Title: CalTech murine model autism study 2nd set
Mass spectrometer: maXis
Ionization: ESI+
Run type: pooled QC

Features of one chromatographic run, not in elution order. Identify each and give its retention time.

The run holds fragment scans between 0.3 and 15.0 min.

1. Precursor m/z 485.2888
155.0108:6[C3H8O5P+] 173.0199:2 313.2749:100[C19H37O3+] 314.2776:18 393.2426:3 449.2661:8[C22H42O7P+ (2 H2O lost)] 467.2795:10
2. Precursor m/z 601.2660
172.0722:2 197.1005:2 212.1293:4[C11H18NO3+] 243.1150:2 255.1152:2 257.1232:2 271.1412:3 272.1446:4 284.9866:2 285.1258:6 299.0970:2 299.1396:100[C17H19N2O3+] 300.1439:19 301.1162:3 301.1512:5[C12H21N4O5+] 303.1371:18[C21H19O2+] 373.9553:2 387.9855:3 438.5099:2 544.3426:2 601.2657:12[C33H37N4O7+ (precursor)]
3. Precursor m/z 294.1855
91.0534:12[C7H7+] 105.0689:8 127.0565:7 135.0812:5[C9H11O+] 138.0360:6 155.0805:9 179.0854:8[C14H11+] 191.0513:10 191.0874:30 196.0139:5 203.0851:10 204.0935:19[C16H12+•] 205.1045:7 216.0869:7 219.1178:10[C17H15+ (C3H9NO lost)] 225.0267:8 233.1321:67[C18H17+ (C2H7NO lost)] 234.1364:11 256.0069:7 271.0957:6 287.9106:5 294.1858:100[C20H24NO+ (precursor)]
4. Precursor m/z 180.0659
97.9711:8 104.9829:16 105.0335:100[C7H5O+ (C2H5NO2 lost)] 111.9596:9 132.0424:10 133.9523:9 139.0832:8 143.9933:9 150.9382:10 155.9673:6 157.9752:16 180.0677:37[C9H10NO3+ (precursor)]
5. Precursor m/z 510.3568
123.0698:12 184.0796:11 198.9611:14 216.9828:13 338.3393:13 341.3073:11[C24H39N+•] 362.2694:11[C22H36NO3+] 362.7598:17 369.3363:84[C23H45O3+] 370.3392:11 371.2646:65 371.7659:34 372.1649:9 372.2658:10 380.2677:32 380.7743:20 381.2774:13[C19H42O5P+] 400.7804:8 449.3076:14 457.1436:10 492.3507:27 510.3572:100[C25H53NO7P+ (precursor)]
6. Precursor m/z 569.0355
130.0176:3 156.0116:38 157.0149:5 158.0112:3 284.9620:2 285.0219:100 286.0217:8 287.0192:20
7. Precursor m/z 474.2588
120.9687:6[C2H2O4P+] 135.1197:4 172.9565:4 195.0050:10 219.2183:4 230.9930:4 311.2583:26[C19H35O3+] 312.2609:4 329.2057:4 333.2360:5 351.2493:7[C19H36NaO4+] 364.9781:5 413.2079:10[C19H35NaO6P+ (C2H7NO lost)] 429.3648:4 431.2176:63[C19H37NaO7P+ (C2H5N lost)] 432.2170:21 437.3134:5 440.7444:6 447.1815:23 448.1911:8 471.2560:5 474.2602:100[C21H42NNaO7P+ (precursor)]
8. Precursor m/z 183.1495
113.9619:2 141.9588:3 156.1384:86[C9H18NO+ (HCN lost)] 157.1422:5 159.9685:4 183.1495:100[C10H19N2O+ (precursor)]
9. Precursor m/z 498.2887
126.0206:43 135.1167:9[C10H15+] 159.1172:11[C12H15+] 173.1309:6 213.1693:7 229.2013:5 253.2057:5 263.1776:6 297.2359:6 329.0793:6 331.1910:7[C20H27O4+] 337.2564:33[C21H37OS+] 355.2660:15[C21H39O2S+] 395.7559:5 450.2680:8[C25H40NO4S+ (CH4O2 lost)] 462.2683:35[C26H40NO4S+ (2 H2O lost)] 463.2826:8 480.2756:100[C26H42NO5S+ (H2O lost)] 481.2830:22 482.2588:5[C25H40NO6S+ (CH4 lost)] 482.2917:10 498.2906:74[C26H44NO6S+ (precursor)]
10. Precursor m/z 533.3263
126.0210:9 148.0031:8 199.1466:9 208.0676:8 209.1343:8 211.1462:7 319.2441:8[C21H35S+] 337.2535:24 338.2569:9 462.2687:100[C26H40NO4S+ (H9NO3 lost)] 463.2710:23 480.2778:22[C26H42NO5S+ (2 H2O + NH3 lost)] 481.2489:19 481.7445:8 484.2553:12 498.2890:29[C26H44NO6S+ (H2O + NH3 lost)] 500.2155:22 502.2628:7 516.3012:42[C26H46NO7S+ (NH3 lost)] 517.2615:10 518.2209:7 533.3261:12[C26H49N2O7S+ (precursor)]
11. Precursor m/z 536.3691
98.0458:5 104.1071:29[C5H14NO+] 125.0007:12[C2H6O4P+] 133.1016:6[C10H13+] 140.0666:9 168.0357:5 183.9549:6 184.0282:7[C8H9O3P+•] 184.0734:71[C5H15NO4P+] 253.1378:5 271.1249:5 339.2858:6 341.3081:10[C24H39N+•] 365.0881:5 421.9214:5 424.4680:5 433.6874:5 468.0056:5 533.2755:8 534.2833:9 534.3508:11 536.3709:100[C27H55NO7P+ (precursor)]
12. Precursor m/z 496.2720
126.0226:54[C2H8NO3S+] 131.0857:4[C10H11+] 147.1134:6 173.1387:5 185.1223:5 197.1313:4 211.1448:5 213.1654:6 225.1600:4 229.1582:4[C16H21O+] 314.1008:4 335.2284:9[C20H33NOS+•] 336.2437:6[C24H32O+•] 353.2474:7[C24H33O2+] 354.2471:4[C20H36NO2S+] 371.2652:10 460.2259:6[C26H36O5S+•] 461.2519:5 462.2641:5 462.4326:4 478.2674:15 496.2725:100[C26H42NO6S+ (precursor)]
13. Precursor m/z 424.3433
83.0844:2 85.0285:18[C4H5O2+] 103.0335:2 106.8909:2 109.1018:2[C8H13+] 125.1327:2[C9H17+] 144.1049:2 145.0430:2 184.0479:2 212.1016:2 258.1076:2 282.1292:2 311.2620:4[C22H33N+•] 316.0475:2 337.1991:2 342.1209:2 359.8538:2 379.6992:2 407.3175:2[C25H43O4+ (NH3 lost)] 412.7644:2 422.2382:2 424.3434:100[C25H46NO4+ (precursor)]
14. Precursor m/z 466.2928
115.0807:7 123.0822:6 140.0782:8 149.0700:7 151.1344:7 184.0567:7 233.2228:6 251.2503:6 254.9447:6 294.2812:24 325.2731:61[C20H37O3+] 326.2786:15 327.6511:7 332.9497:6 334.2468:13 349.6698:7 405.2416:10[C20H38O6P+ (C2H7NO lost)] 417.8431:7 448.2816:15[C22H43NO6P+ (H2O lost)] 449.1967:9 449.2748:9 466.2939:100[C22H45NO7P+ (precursor)]
15. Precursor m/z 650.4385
125.0010:5 184.0723:100[C9H12O4+•] 185.0730:8 186.0758:3 251.8448:2 288.1102:2 422.3921:2 507.2545:3 597.0102:2 647.3356:2 650.4380:43[C33H65NO9P+ (precursor)]
16. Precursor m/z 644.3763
122.0613:12 134.0583:11 140.0707:16[C7H10NO2+] 152.0733:8 170.0804:6[C8H12NO3+] 188.0919:62[C8H14NO4+] 189.0977:9 206.1022:23[C8H16NO5+] 220.0384:13 294.0775:10 341.3067:100[C21H41O3+] 342.3058:36 343.3077:8 542.3223:19 560.3346:29[C28H51NO8P+ (CH8O4 lost)] 561.3367:12 590.3499:16 591.3562:7 608.3602:17 609.3524:6 626.3666:39[C29H57NO11P+ (H2O lost)] 644.3807:100[C29H59NO12P+ (precursor)]
17. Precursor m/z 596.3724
104.1063:21[C5H14NO+] 105.1108:10 162.9517:4 184.0130:6 184.0748:100 197.0862:5 270.2564:4 284.1678:5 309.0279:5 313.1552:7[C16H26O4P+] 429.2829:4 440.3148:4 448.1288:6 485.1654:4 540.7470:5 556.4732:4 561.3358:5[C32H50O6P+ (H2O + NH3 lost)] 565.6063:4 579.3543:6 587.6976:4 593.9593:6 596.3705:93[C32H55NO7P+ (precursor)]
18. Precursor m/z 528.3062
95.0845:3 136.9288:5 161.1275:3 163.1488:3[C12H19+] 173.0205:3[C3H10O6P+] 174.9493:4 189.1585:3 228.9779:5[C7H4NO6P+•] 309.8047:5 313.2491:6 340.2924:23 341.2963:9 356.2962:6[C24H38NO+] 387.2867:32 449.2056:5 482.2375:4 485.7504:4 492.2392:13 507.3578:4 510.2980:16[C27H45NO6P+ (H2O lost)] 511.2400:4 528.3071:100[C27H47NO7P+ (precursor)]

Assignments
1 (485.2888): Lipid LPG 16:0 (C22H45O9P, [M+H]+), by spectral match. Belongs to lysophosphatidylglycerol. Observed at 7.6 min.
2 (601.2660): The ion is C33H37N4O7+. Class: Tetrapyrroles and derivatives. Observed at 5.2 min.
3 (294.1855): The ion is C20H24NO+. Class: Dibenzocycloheptenes. (p = 0.98). Observed at 4.5 min.
4 (180.0659): The ion is C9H10NO3+. (p = 0.96). Observed at 1.6 min.
5 (510.3568): Level 3: LPE 20:0 | C25H52NO7P | [M+H]+. The spectrum gives chain length, not branching or attachment site. Observed at 9.0 min.
6 (569.0355): The ion is C20H19Cl2N8O4S2+. Class: Benzene and substituted derivatives. (p = 0.99). Observed at 2.3 min.
7 (474.2588): Likely formula C21H42NO7P ([M+Na]+, ion C21H42NNaO7P+). Class: Glycerophospholipids. Observed at 6.6 min.
8 (183.1495): Likely formula C10H18N2O ([M+H]+, ion C10H19N2O+). Observed at 3.0 min.
9 (498.2887): The ion is C26H44NO6S+. Class: Steroids and steroid derivatives. (p = 1.00). Observed at 3.7 min.
10 (533.3263): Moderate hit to Taurocholic acid, CC(CCC(=O)NCCS(=O)(=O)O)C1CCC2C3C(O)CC4CC(O)CCC4(C)C3CC(O)C12C; C26H45NO7S as [M+NH4]+. The formula is firmer than the structure. (Lipids and lipid-like molecules > Steroids and steroid derivatives). Observed at 4.2 min.
11 (536.3691): LPC 19:1, C27H54NO7P, [M+H]+; lysophosphatidylcholine by its class-specific fragments. The chain is known only by its carbons and double bonds. Observed at 7.9 min.
12 (496.2720): The ion is C26H42NO6S+. Class: Steroids and steroid derivatives. (p = 0.96). Observed at 3.8 min.
13 (424.3433): The ion is C25H46NO4+. Class: Fatty Acyls. (p = 0.96). Observed at 7.4 min.
14 (466.2928): lysophosphatidylethanolamine; LPE 17:1; C22H44NO7P; [M+H]+. Observed at 7.0 min.
15 (650.4385): The ion is C33H65NO9P+. Class: Glycerophospholipids. (p = 1.00). Observed at 8.8 min.
16 (644.3763): Likely formula C29H58NO12P ([M+H]+, ion C29H59NO12P+). Class: Glycerophospholipids. (p = 0.92). Observed at 7.8 min.
Structure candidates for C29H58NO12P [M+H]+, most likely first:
CCCCCCCCCCCCCCCCCC(=O)OCC(O)COP(=O)(O)OCCNCC1(O)OCC(O)C(O)C1O, p=0.18
CCCCCCCCCCCCCCCCCC(=O)OC(CO)COP(=O)(O)OCCNCC1(O)OCC(O)C(O)C1O, p=0.17
other, p=0.65
17 (596.3724): Lipid: LPC 24:6 (C32H54NO7P, [M+H]+). The chain is known only by its carbons and double bonds. Observed at 7.6 min.
18 (528.3062): LPE 22:5, C27H46NO7P, [M+H]+; lysophosphatidylethanolamine by its class-specific fragments. Observed at 7.1 min.
